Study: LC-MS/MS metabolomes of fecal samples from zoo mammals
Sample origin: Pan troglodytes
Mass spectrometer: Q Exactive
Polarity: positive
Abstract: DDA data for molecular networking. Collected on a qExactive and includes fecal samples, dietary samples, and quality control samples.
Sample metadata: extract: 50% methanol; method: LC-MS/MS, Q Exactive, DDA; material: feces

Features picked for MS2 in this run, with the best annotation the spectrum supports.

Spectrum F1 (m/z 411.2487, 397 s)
67.0544 2
69.0701 1
75.0440 2
81.0698 11 C6H9+
83.0859 3
95.0856 11 C7H11+
97.1011 2
98.9842 100 H4O4P+
109.1013 6 C8H13+
116.9951 2
123.1168 1
137.0684 2
173.0210 28 C3H10O6P+
217.0488 1
227.8895 1
287.1956 1
290.0054 1
Ion C19H40O7P+, likely [M+H]+ of C19H39O7P; structure open. Class: Glycerophospholipids.

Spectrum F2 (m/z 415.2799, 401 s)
81.0698 64 C6H9+
95.0855 100 C7H11+
109.1012 73 C8H13+
119.0855 100 C9H11+
121.1012 53 C9H13+
135.1167 90 C10H15+
147.1168 72 C11H15+
149.1324 80 C11H17+
161.1324 69 C12H17+
163.1481 42 C12H19+
175.1479 48 C13H19+
201.1635 42 C15H21+
215.1793 78 C16H23+
229.1949 44 C17H25+
243.2104 40 C18H27+
279.1941 44
305.2107 56 C19H29O3+
415.2744 72
Ion C24H40NaO4+, likely [M+Na]+ of C24H40O4; structure open. Class: Steroids and steroid derivatives.
Ranked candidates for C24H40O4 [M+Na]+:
  CC(CCC(=O)O)C1CCC2C3CCC4CC(O)CCC4(C)C3C(O)CC12C 7%
  Deoxycholic acid, CC(CCC(=O)O)C1CCC2C3CCC4CC(O)CCC4(C)C3CC(O)C12C 6%
  ChenoDeoxyCholic acid, CC(CCC(=O)O)C1CCC2C3C(O)CC4CC(O)CCC4(C)C3CCC12C 6%
  CC(CC(O)C(=O)O)C1CCC2C3CCC4CC(O)CCC4(C)C3CCC12C 4%
  Isodeoxycholic acid, CC(CCC(=O)O)C1CCC2C3C(O)CC4CCCCC4(C)C3CC(O)C12C 4%
  none of these 73%

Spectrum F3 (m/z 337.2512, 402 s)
95.0856 5 C7H11+
107.0855 7 C8H11+
121.1012 10 C9H13+
159.1167 8 C12H15+
185.1322 5 C14H17+
209.1322 5 C16H17+
211.1480 12 C16H19+
213.1636 15 C16H21+
223.1480 8 C17H19+
225.1636 7 C17H21+
227.1429 7 C16H19O+
227.1785 5 C17H23+
229.1586 7 C16H21O+
241.1583 7 C17H21O+ (C7H12 lost)
267.2111 9 C20H27+ (C4H6O lost)
279.2104 6 C21H27+ (C3H6O lost)
319.2418 26 C24H31+ (H2O lost)
337.2526 100 C24H33O+ (precursor)
Composition C24H33O+; not identified further.

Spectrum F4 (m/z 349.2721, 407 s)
69.0701 2
81.0699 2
119.0856 2
123.0801 2
133.1013 7 C10H13+
135.1166 6 C10H15+
161.1326 2
163.1487 2
175.1478 11 C13H19+
177.1272 5 C12H17O+
179.1428 6 C12H19O+
189.1638 4 C14H21+
191.1429 13 C13H19O+
203.1788 3
275.2737 2
303.2682 30 C21H35O+ (CH2O2 lost)
331.2626 100 C22H35O2+ (H2O lost)
349.2702 4 C22H37O3+ (precursor)
Composition C22H37O3+; not identified further.

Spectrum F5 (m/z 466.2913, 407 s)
58.0654 100 C3H8N+
61.9983 2
62.0602 2
69.0699 2
76.0759 5 C3H10NO+
83.0856 3
88.0395 2
95.0854 2
97.1010 3
182.1147 2
190.9840 3
203.0087 2
311.2573 33 C19H35O3+
325.2733 18 C20H37O3+
450.8447 2
Ion C22H45NO7P+, likely [M+H]+ of C22H44NO7P; structure open. Class: Glycerophospholipids.
Ranked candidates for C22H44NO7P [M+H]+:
  CCCCCCC=CCCCCCCCC(=O)OCC(O)COP(=O)(O)OCCNC (in silico) 21%
  none of these 79%

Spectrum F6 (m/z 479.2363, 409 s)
57.0702 2
71.0857 3
81.0697 2
85.1013 3
95.0855 3
109.1013 3
120.9666 2
176.9923 54 C3H7NaO5P+
195.0027 100 C3H9NaO6P+
211.2052 2
269.0392 10 C6H15NaO8P+
285.2421 83 C17H33O3+
325.2367 3
387.1897 11 C17H33NaO6P+ (C3H8O3 lost)
405.2028 6 C19H34O7P+ (CH7NaO2 lost)
437.3022 7
461.2266 3
479.2362 14 C20H41NaO9P+ (precursor)
Lipid LPG 14:0 (C20H41O9P, [M+Na]+); chains and positions are not fixed.

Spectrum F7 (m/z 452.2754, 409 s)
58.0655 6 C3H8N+
62.0602 12 C2H8NO+
69.0700 3
75.0263 2
81.0700 2
83.0857 3
97.1012 2
115.0869 3
137.0687 6
149.1324 2
155.0105 6 C3H8O5P+
237.2210 6 C16H29O+
280.2623 12
297.2426 9 C18H33O3+
311.2578 100 C19H35O3+
337.2417 2
353.7360 2
371.1609 2
Level 3: LPE 16:1 | C21H42NO7P | [M+H]+. The chain is known only by its carbons and double bonds.

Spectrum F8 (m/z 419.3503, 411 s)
81.0700 29
95.0853 30 C7H11+
107.0856 21 C8H11+
109.1012 30 C8H13+
121.1011 22 C9H13+
133.1011 18 C10H13+
135.1169 34 C10H15+
147.1168 21 C11H15+
149.1322 28 C11H17+
161.1326 21 C12H17+
163.1480 20 C12H19+
175.1484 25 C13H19+
201.1644 16 C15H21+
203.1790 19 C15H23+
215.1794 26 C16H23+
229.1953 25 C17H25+
257.2260 16 C19H29+
401.3415 100 C27H45O2+ (H2O lost)
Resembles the [M+H-H2O]+ spectrum of 5beta-Cholestane-3alpha,7alpha,26-triol (CC(CO)CCCC(C)C1CCC2C3C(O)CC4CC(O)CCC4(C)C3CCC12C, m/z 403.3571); the precursor differs by +O. That gives C27H47O3+. Likely change: an extra oxygen (hydroxylated or oxidized form). The scaffold is a hypothesis.
